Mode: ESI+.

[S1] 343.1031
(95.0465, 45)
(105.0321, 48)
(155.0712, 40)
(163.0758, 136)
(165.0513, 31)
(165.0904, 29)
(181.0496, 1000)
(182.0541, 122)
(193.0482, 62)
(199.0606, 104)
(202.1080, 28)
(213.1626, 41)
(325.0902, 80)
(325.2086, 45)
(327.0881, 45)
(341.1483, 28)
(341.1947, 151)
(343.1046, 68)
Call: Ion formula C15H19O9+; adduct and structure open. Confidence 0.99. Retention 2.9 min.
Peak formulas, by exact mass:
  m/z 343.1046 C15H19O9+ (precursor)
  m/z 325.0902 C15H17O8+ (loss of H2O)
  m/z 199.0606 C9H11O5+
  m/z 193.0482 C10H9O4+
  m/z 181.0496 C9H9O4+
  m/z 163.0758 C10H11O2+

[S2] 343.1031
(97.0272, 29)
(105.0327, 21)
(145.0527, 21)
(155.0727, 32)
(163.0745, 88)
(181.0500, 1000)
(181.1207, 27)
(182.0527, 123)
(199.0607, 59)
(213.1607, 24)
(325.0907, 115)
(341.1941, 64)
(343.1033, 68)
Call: Ion formula C15H19O9+; adduct and structure open. Confidence 0.99. Retention 2.9 min.
Peak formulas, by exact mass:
  m/z 343.1033 C15H19O9+ (precursor)
  m/z 325.0907 C15H17O8+ (loss of H2O)
  m/z 199.0607 C9H11O5+
  m/z 181.0500 C9H9O4+
  m/z 163.0745 C10H11O2+

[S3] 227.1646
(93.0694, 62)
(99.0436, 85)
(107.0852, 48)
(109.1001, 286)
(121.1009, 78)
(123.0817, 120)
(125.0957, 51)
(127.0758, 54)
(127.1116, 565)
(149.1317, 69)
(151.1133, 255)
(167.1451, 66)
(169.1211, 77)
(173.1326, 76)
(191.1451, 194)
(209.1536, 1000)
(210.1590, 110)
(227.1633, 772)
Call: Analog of gamma-Decalactone (CCCCCCC1CCC(=O)O1); mass difference +56.0262, +C3H4O. Ion C13H23O3+, neutral C13H22O3. The scaffold is a hypothesis. Retention 3.0 min.
Peak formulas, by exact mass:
  m/z 227.1633 C13H23O3+ (precursor)
  m/z 209.1536 C13H21O2+ (loss of H2O)
  m/z 169.1211 C10H17O2+ (loss of C3H6O)
  m/z 127.1116 C8H15O+
  m/z 127.0758 C7H11O2+
  m/z 125.0957 C8H13O+
  m/z 109.1001 C8H13+
  m/z 107.0852 C8H11+
  m/z 93.0694 C7H9+

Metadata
Study organism: Homo sapiens
MS platform: maXis
Preparation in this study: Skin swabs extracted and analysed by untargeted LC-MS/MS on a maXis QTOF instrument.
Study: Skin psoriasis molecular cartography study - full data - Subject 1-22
